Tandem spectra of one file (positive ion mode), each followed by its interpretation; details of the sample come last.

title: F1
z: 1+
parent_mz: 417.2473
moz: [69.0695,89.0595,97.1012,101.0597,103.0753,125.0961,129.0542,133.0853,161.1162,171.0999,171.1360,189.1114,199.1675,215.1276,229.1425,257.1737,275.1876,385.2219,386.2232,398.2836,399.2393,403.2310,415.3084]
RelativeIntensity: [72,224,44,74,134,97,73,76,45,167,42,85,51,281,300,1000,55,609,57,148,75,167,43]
The ion is C21H37O8+. Another ion of the same compound would help confirm this. RT 2.2 min. Collision energy 20.
Peaks: 69.0695 = C5H9+; 89.0595 = C4H9O2+; 97.1012 = C7H13+; 101.0597 = C5H9O2+; 103.0753 = C5H11O2+; 125.0961 = C8H13O+; 129.0542 = C6H9O3+; 133.0853 = C6H13O3+; 161.1162 = C8H17O3+; 171.0999 = C9H15O3+; 171.1360 = C10H19O2+; 189.1114 = C9H17O4+; 199.1675 = C12H23O2+; 215.1276 = C11H19O4+; 229.1425 = C12H21O4+; 257.1737 = C14H25O4+; 275.1876 = C14H27O5+; 385.2219 = C20H33O7+ (loss of CH4O); 399.2393 = C21H35O7+ (loss of H2O); 403.2310 = C20H35O8+ (loss of CH2)

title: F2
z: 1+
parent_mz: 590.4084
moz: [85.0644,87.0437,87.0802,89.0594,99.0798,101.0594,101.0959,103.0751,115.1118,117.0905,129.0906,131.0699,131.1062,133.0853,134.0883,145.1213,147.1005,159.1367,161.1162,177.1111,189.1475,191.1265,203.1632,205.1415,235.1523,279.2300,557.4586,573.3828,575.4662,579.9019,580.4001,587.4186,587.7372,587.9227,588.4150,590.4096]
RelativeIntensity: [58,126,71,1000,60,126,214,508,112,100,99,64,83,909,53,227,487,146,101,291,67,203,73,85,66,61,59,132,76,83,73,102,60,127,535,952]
Likely formula C27H56O12 ([M+NH4]+, ion C27H60NO12+). Class: Organooxygen compounds. RT 2.1 min. Collision energy 20.
Peaks: 85.0644 = C5H9O+; 87.0437 = C4H7O2+; 87.0802 = C5H11O+; 89.0594 = C4H9O2+; 99.0798 = C6H11O+; 101.0594 = C5H9O2+; 101.0959 = C6H13O+; 103.0751 = C5H11O2+; 115.1118 = C7H15O+; 117.0905 = C6H13O2+; 129.0906 = C7H13O2+; 131.0699 = C6H11O3+; 131.1062 = C7H15O2+; 133.0853 = C6H13O3+; 145.1213 = C8H17O2+; 147.1005 = C7H15O3+; 159.1367 = C9H19O2+; 161.1162 = C8H17O3+; 177.1111 = C8H17O4+; 189.1475 = C10H21O3+; 191.1265 = C9H19O4+; 203.1632 = C11H23O3+; 205.1415 = C10H21O4+; 235.1523 = C11H23O5+; 279.2300 = C18H31O2+; 573.3828 = C27H57O12+ (loss of NH3); 590.4096 = C27H60NO12+ precursor

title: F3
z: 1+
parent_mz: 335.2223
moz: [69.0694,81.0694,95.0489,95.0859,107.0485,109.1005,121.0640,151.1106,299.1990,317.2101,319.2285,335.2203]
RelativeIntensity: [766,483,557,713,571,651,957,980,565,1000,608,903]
The ion is C20H31O4+. RT 2.3 min. Collision energy 20.
Peaks: 69.0694 = C5H9+; 81.0694 = C6H9+; 95.0489 = C6H7O+; 95.0859 = C7H11+; 107.0485 = C7H7O+; 109.1005 = C8H13+; 121.0640 = C8H9O+; 151.1106 = C10H15O+; 299.1990 = C20H27O2+ (loss of 2 H2O); 317.2101 = C20H29O3+ (loss of H2O); 335.2203 = C20H31O4+ precursor
Ranked candidates: CC1(C)CCCC2(C)C1C(=O)CC(C)(O)C2(O)CCc1ccoc1 as [M+H]+, p=0.24; Prostaglandin H2, CCCCCC(O)C=CC1C2CC(OO2)C1CC=CCCCC(=O)O as [M+H-H2O]+, p=0.08; something else, p=0.68

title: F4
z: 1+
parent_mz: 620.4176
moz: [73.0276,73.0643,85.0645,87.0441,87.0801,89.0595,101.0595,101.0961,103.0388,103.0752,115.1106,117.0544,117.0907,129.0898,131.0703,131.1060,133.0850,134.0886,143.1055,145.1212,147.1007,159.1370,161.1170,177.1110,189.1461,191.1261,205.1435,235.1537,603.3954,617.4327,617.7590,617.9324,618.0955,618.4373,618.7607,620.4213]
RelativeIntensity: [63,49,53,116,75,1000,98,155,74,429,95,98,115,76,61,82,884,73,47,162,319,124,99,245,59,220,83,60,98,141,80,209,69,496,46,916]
Likely formula C28H58O13 ([M+NH4]+, ion C28H62NO13+). Class: Organooxygen compounds. RT 2.2 min. Collision energy 20.
Peaks: 73.0276 = C3H5O2+; 73.0643 = C4H9O+; 85.0645 = C5H9O+; 87.0441 = C4H7O2+; 87.0801 = C5H11O+; 89.0595 = C4H9O2+; 101.0595 = C5H9O2+; 101.0961 = C6H13O+; 103.0388 = C4H7O3+; 103.0752 = C5H11O2+; 115.1106 = C7H15O+; 117.0544 = C5H9O3+; 117.0907 = C6H13O2+; 129.0898 = C7H13O2+; 131.0703 = C6H11O3+; 131.1060 = C7H15O2+; 133.0850 = C6H13O3+; 143.1055 = C8H15O2+; 145.1212 = C8H17O2+; 147.1007 = C7H15O3+; 159.1370 = C9H19O2+; 161.1170 = C8H17O3+; 177.1110 = C8H17O4+; 189.1461 = C10H21O3+; 191.1261 = C9H19O4+; 205.1435 = C10H21O4+; 235.1537 = C11H23O5+; 603.3954 = C28H59O13+ (loss of NH3); 620.4213 = C28H62NO13+ precursor

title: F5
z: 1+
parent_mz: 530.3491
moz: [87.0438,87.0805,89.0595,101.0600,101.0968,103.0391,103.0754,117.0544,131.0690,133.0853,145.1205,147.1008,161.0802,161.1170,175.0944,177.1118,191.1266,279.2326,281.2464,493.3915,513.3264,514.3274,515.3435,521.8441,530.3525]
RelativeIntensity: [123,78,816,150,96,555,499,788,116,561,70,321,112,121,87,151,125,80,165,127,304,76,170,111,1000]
Likely formula C24H48O11 ([M+NH4]+, ion C24H52NO11+). RT 2.4 min. Collision energy 20.
Peaks: 87.0438 = C4H7O2+; 87.0805 = C5H11O+; 89.0595 = C4H9O2+; 101.0600 = C5H9O2+; 101.0968 = C6H13O+; 103.0391 = C4H7O3+; 103.0754 = C5H11O2+; 117.0544 = C5H9O3+; 131.0690 = C6H11O3+; 133.0853 = C6H13O3+; 145.1205 = C8H17O2+; 147.1008 = C7H15O3+; 161.0802 = C7H13O4+; 161.1170 = C8H17O3+; 175.0944 = C8H15O4+; 177.1118 = C8H17O4+; 191.1266 = C9H19O4+; 279.2326 = C18H31O2+; 281.2464 = C18H33O2+; 513.3264 = C24H49O11+ (loss of NH3); 530.3525 = C24H52NO11+ precursor
Ranked candidates for C24H48O11 [M+NH4]+: CCCCOCCOCCOCCOCCOCCOCCOCCOCCOCCC(=O)OC, p=0.16; COCCOCCOCCOCCOCCOCCOCCOCCOCCC(=O)OC(C)(C)C, p=0.07; something else, p=0.77

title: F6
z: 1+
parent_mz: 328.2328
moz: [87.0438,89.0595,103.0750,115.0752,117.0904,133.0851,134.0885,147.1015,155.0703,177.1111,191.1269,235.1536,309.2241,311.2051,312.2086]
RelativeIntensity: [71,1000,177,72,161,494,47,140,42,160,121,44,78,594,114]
Likely formula C14H30O7 ([M+NH4]+, ion C14H34NO7+). Class: Organooxygen compounds. RT 2.3 min. Collision energy 20.
Peaks: 87.0438 = C4H7O2+; 89.0595 = C4H9O2+; 103.0750 = C5H11O2+; 115.0752 = C6H11O2+; 117.0904 = C6H13O2+; 133.0851 = C6H13O3+; 147.1015 = C7H15O3+; 155.0703 = C8H11O3+; 177.1111 = C8H17O4+; 235.1536 = C11H23O5+ (loss of C3H11NO2); 311.2051 = C14H31O7+ (loss of NH3)
Ranked candidates for C14H30O7 [M+NH4]+: OCCCOCCOCCOCCOCCOCCCO, p=0.10; OCCCOCCCOCCOCCOCCOCCO (in silico), p=0.05; CC(O)COC(C)COCCOCCOCCOCCO (in silico), p=0.04; something else, p=0.81

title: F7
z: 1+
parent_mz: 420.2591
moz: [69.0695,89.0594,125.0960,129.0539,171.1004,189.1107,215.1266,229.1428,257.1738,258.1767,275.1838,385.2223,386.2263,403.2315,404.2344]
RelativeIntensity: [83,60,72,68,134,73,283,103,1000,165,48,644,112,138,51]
Likely formula C20H34O8 ([M+NH4]+, ion C20H38NO8+). RT 2.2 min. Collision energy 20.
Peaks: 69.0695 = C5H9+; 89.0594 = C4H9O2+; 125.0960 = C8H13O+; 129.0539 = C6H9O3+; 171.1004 = C9H15O3+; 189.1107 = C9H17O4+; 215.1266 = C11H19O4+; 229.1428 = C12H21O4+; 257.1738 = C14H25O4+; 275.1838 = C14H27O5+; 385.2223 = C20H33O7+ (loss of H2O + NH3); 403.2315 = C20H35O8+ (loss of NH3)
Ranked candidates for C20H34O8 [M+NH4]+: CC(C)(COC(=O)CCCCCCCC(=O)O)COC(=O)CCCCC(=O)O (in silico), p=0.21; something else, p=0.79

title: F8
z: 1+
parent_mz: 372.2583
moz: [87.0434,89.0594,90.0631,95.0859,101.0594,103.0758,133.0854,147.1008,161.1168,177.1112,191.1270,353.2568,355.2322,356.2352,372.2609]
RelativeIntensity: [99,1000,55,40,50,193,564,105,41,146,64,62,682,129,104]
Likely formula C16H34O8 ([M+NH4]+, ion C16H38NO8+). Class: Organooxygen compounds. RT 2.3 min. Collision energy 20.
Peaks: 87.0434 = C4H7O2+; 89.0594 = C4H9O2+; 95.0859 = C7H11+; 101.0594 = C5H9O2+; 103.0758 = C5H11O2+; 133.0854 = C6H13O3+; 147.1008 = C7H15O3+; 161.1168 = C8H17O3+; 177.1112 = C8H17O4+; 191.1270 = C9H19O4+; 355.2322 = C16H35O8+ (loss of NH3); 372.2609 = C16H38NO8+ precursor
Ranked candidates for C16H34O8 [M+NH4]+: COCCOCCOCCOCCOCCOCCOCCOC, p=0.30; CCOCCOCCOCCOCCOCCOCCOCCO, p=0.04; COCCCOCCOCCOCCOCCOCCOCCO (in silico), p=0.03; something else, p=0.63

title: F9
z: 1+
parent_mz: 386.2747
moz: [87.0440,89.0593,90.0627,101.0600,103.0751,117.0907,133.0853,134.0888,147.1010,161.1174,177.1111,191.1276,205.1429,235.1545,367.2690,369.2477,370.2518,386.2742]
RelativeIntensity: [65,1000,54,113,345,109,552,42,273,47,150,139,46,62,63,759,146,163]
Likely formula C17H36O8 ([M+NH4]+, ion C17H40NO8+). Class: Organooxygen compounds. RT 2.2 min. Collision energy 20.
Peaks: 87.0440 = C4H7O2+; 89.0593 = C4H9O2+; 101.0600 = C5H9O2+; 103.0751 = C5H11O2+; 117.0907 = C6H13O2+; 133.0853 = C6H13O3+; 147.1010 = C7H15O3+; 161.1174 = C8H17O3+; 177.1111 = C8H17O4+; 191.1276 = C9H19O4+; 205.1429 = C10H21O4+; 369.2477 = C17H37O8+ (loss of NH3); 386.2742 = C17H40NO8+ precursor

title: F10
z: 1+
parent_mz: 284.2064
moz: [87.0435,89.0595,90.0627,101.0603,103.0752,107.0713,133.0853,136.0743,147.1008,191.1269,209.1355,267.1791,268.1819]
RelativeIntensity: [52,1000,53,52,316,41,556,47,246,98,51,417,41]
Likely formula C12H26O6 ([M+NH4]+, ion C12H30NO6+). RT 2.4 min. Collision energy 20.
Peaks: 87.0435 = C4H7O2+; 89.0595 = C4H9O2+; 101.0603 = C5H9O2+; 103.0752 = C5H11O2+; 107.0713 = C4H11O3+; 133.0853 = C6H13O3+; 147.1008 = C7H15O3+; 191.1269 = C9H19O4+ (loss of C3H11NO2); 209.1355 = C9H21O5+ (loss of C3H9NO); 267.1791 = C12H27O6+ (loss of NH3)
Ranked candidates for C12H26O6 [M+NH4]+: CC(CO)OCC(C)OCCOCCOCCO (in silico), p=0.05; CC(O)COC(C)COCCOCCOCCO (in silico), p=0.05; COCCOCCOCCOCCOC(C)CO, p=0.03; something else, p=0.87

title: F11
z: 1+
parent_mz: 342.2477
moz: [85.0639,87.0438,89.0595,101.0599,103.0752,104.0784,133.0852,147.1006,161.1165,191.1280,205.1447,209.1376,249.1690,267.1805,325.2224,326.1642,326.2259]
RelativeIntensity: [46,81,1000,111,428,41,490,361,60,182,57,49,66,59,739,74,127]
Likely formula C15H32O7 ([M+NH4]+, ion C15H36NO7+). Class: Organooxygen compounds. RT 2.2 min. Collision energy 20.
Peaks: 85.0639 = C5H9O+; 87.0438 = C4H7O2+; 89.0595 = C4H9O2+; 101.0599 = C5H9O2+; 103.0752 = C5H11O2+; 133.0852 = C6H13O3+; 147.1006 = C7H15O3+; 161.1165 = C8H17O3+; 209.1376 = C9H21O5+; 249.1690 = C12H25O5+ (loss of C3H11NO2); 267.1805 = C12H27O6+ (loss of C3H9NO); 325.2224 = C15H33O7+ (loss of NH3)

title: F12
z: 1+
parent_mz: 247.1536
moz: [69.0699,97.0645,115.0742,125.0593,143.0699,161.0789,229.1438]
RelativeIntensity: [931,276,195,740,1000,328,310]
Likely formula C12H22O5 ([M+H]+, ion C12H23O5+). Class: Hydroxy acids and derivatives. RT 2.4 min. Collision energy 20.
Peaks: 69.0699 = C5H9+; 97.0645 = C6H9O+; 115.0742 = C6H11O2+; 125.0593 = C7H9O2+; 143.0699 = C7H11O3+; 161.0789 = C7H13O4+ (loss of C5H10O); 229.1438 = C12H21O4+ (loss of H2O)
Ranked candidates for C12H22O5 [M+H]+: CC(C)(CO)COC(=O)CCCCCC(=O)O (in silico), p=0.15; 7-(5-hydroxypentoxy)-7-oxoheptanoic acid, O=C(O)CCCCCC(=O)OCCCCCO, p=0.14; something else, p=0.71

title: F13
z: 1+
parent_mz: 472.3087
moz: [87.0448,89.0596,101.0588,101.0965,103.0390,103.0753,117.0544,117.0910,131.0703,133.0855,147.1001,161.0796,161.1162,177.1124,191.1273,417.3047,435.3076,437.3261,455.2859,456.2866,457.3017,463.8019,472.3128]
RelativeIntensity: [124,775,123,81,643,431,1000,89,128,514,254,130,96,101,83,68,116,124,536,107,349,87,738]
Likely formula C21H42O10 ([M+NH4]+, ion C21H46NO10+). Class: Carboxylic acids and derivatives. RT 2.5 min. Collision energy 20.
Peaks: 87.0448 = C4H7O2+; 89.0596 = C4H9O2+; 101.0588 = C5H9O2+; 101.0965 = C6H13O+; 103.0390 = C4H7O3+; 103.0753 = C5H11O2+; 117.0544 = C5H9O3+; 117.0910 = C6H13O2+; 131.0703 = C6H11O3+; 133.0855 = C6H13O3+; 147.1001 = C7H15O3+; 161.0796 = C7H13O4+; 161.1162 = C8H17O3+; 177.1124 = C8H17O4+; 191.1273 = C9H19O4+; 455.2859 = C21H43O10+ (loss of NH3); 472.3128 = C21H46NO10+ precursor
Ranked candidates for C21H42O10 [M+NH4]+: CCCCOCCOCCOCCOCCOCCOCCOCCOCC(=O)OC, p=0.47; CC(C)(C)OC(=O)CCOCCOCCOCCOCCOCCOCCOCCO, p=0.04; something else, p=0.49

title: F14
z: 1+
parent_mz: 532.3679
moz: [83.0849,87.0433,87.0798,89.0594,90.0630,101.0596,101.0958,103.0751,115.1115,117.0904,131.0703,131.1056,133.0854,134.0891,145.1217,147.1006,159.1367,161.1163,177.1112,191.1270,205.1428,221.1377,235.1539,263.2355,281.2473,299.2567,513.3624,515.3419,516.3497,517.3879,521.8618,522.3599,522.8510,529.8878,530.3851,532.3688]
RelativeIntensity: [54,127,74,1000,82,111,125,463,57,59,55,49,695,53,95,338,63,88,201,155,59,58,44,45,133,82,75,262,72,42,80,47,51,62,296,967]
Likely formula C24H50O11 ([M+NH4]+, ion C24H54NO11+). Class: Organooxygen compounds. RT 2.1 min. Collision energy 20.
Peaks: 83.0849 = C6H11+; 87.0433 = C4H7O2+; 87.0798 = C5H11O+; 89.0594 = C4H9O2+; 101.0596 = C5H9O2+; 101.0958 = C6H13O+; 103.0751 = C5H11O2+; 115.1115 = C7H15O+; 117.0904 = C6H13O2+; 131.0703 = C6H11O3+; 131.1056 = C7H15O2+; 133.0854 = C6H13O3+; 145.1217 = C8H17O2+; 147.1006 = C7H15O3+; 159.1367 = C9H19O2+; 161.1163 = C8H17O3+; 177.1112 = C8H17O4+; 191.1270 = C9H19O4+; 205.1428 = C10H21O4+; 221.1377 = C10H21O5+; 235.1539 = C11H23O5+; 263.2355 = C18H31O+; 281.2473 = C18H33O2+; 515.3419 = C24H51O11+ (loss of NH3); 532.3688 = C24H54NO11+ precursor
Ranked candidates for C24H50O11 [M+NH4]+: COCCOCCOCCOCCOCCOCCOCCOCCOCCOCCOC(C)C, p=0.11; something else, p=0.89

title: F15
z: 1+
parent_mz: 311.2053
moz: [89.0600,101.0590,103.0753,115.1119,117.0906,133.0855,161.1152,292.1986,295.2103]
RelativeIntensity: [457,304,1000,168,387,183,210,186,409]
Likely formula C14H30O7 ([M+H]+, ion C14H31O7+). Class: Organooxygen compounds. RT 2.3 min. Collision energy 20.
Peaks: 89.0600 = C4H9O2+; 101.0590 = C5H9O2+; 103.0753 = C5H11O2+; 115.1119 = C7H15O+; 117.0906 = C6H13O2+; 133.0855 = C6H13O3+; 161.1152 = C8H17O3+
Ranked candidates for C14H30O7 [M+H]+: COCCOCCOCCOCCOCCOCCOC, p=0.24; COCCOCCOCCCOCCOCCOCCO (in silico), p=0.05; COCCOCCOCCOCCCOCCOCCO, p=0.04; CCOCCOCCOCCOCCOCCOCCO, p=0.03; something else, p=0.64

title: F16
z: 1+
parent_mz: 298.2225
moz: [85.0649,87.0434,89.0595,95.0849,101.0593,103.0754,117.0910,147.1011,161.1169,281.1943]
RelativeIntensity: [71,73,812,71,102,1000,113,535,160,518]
Likely formula C13H28O6 ([M+NH4]+, ion C13H32NO6+). Class: Organooxygen compounds. RT 2.4 min. Collision energy 20.
Peaks: 85.0649 = C5H9O+; 87.0434 = C4H7O2+; 89.0595 = C4H9O2+; 95.0849 = C7H11+; 101.0593 = C5H9O2+; 103.0754 = C5H11O2+; 117.0910 = C6H13O2+; 147.1011 = C7H15O3+; 161.1169 = C8H17O3+; 281.1943 = C13H29O6+ (loss of NH3)
Ranked candidates for C13H28O6 [M+NH4]+: OCCCOCCCOCCCOCCOCCO (in silico), p=0.09; OCCCOCC(COCCCO)COCCCO, p=0.03; COCCOCCCOCCOCCOCCOC (in silico), p=0.03; OCCCOCCCOCCOCCOCCCO (in silico), p=0.03; something else, p=0.82

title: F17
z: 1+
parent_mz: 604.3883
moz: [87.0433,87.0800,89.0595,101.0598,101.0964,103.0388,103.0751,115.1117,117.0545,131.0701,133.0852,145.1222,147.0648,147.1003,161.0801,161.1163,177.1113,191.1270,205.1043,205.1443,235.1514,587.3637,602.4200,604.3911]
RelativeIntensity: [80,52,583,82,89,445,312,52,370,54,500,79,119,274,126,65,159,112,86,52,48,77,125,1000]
Likely formula C27H54O13 ([M+NH4]+, ion C27H58NO13+). RT 2.5 min. Collision energy 20.
Peaks: 87.0433 = C4H7O2+; 87.0800 = C5H11O+; 89.0595 = C4H9O2+; 101.0598 = C5H9O2+; 101.0964 = C6H13O+; 103.0388 = C4H7O3+; 103.0751 = C5H11O2+; 115.1117 = C7H15O+; 117.0545 = C5H9O3+; 131.0701 = C6H11O3+; 133.0852 = C6H13O3+; 145.1222 = C8H17O2+; 147.0648 = C6H11O4+; 147.1003 = C7H15O3+; 161.0801 = C7H13O4+; 161.1163 = C8H17O3+; 177.1113 = C8H17O4+; 191.1270 = C9H19O4+; 205.1043 = C9H17O5+; 205.1443 = C10H21O4+; 235.1514 = C11H23O5+; 587.3637 = C27H55O13+ (loss of NH3); 604.3911 = C27H58NO13+ precursor
Ranked candidates for C27H54O13 [M+NH4]+: COCCOCCOCCOCCOCCOCCOCCOCCOCCOCCOCC(=O)OC(C)(C)C, p=0.10; something else, p=0.90

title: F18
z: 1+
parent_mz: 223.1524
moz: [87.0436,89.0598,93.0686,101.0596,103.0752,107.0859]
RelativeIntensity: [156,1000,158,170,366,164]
Likely formula C10H22O5 ([M+H]+, ion C10H23O5+). RT 2.4 min. Collision energy 20.
Peaks: 87.0436 = C4H7O2+; 89.0598 = C4H9O2+; 93.0686 = C7H9+; 101.0596 = C5H9O2+; 103.0752 = C5H11O2+; 107.0859 = C8H11+
Ranked candidates for C10H22O5 [M+H]+: Tetraglyme, COCCOCCOCCOCCOC, p=0.13; something else, p=0.87

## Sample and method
Species: Homo sapiens
Acquired on: Bruker Impact II QqTOF
Sample: method: HILIC; SeQuant ZIC-pHILIC Column; Bruker Impact II QqTOF; clinical group: decompensated NAFLD-related cirrhosis; material: serum; chromatography: HILIC; SeQuant ZIC-pHILIC Column
Dataset: Cirrhosis-related metabolomics study
Repository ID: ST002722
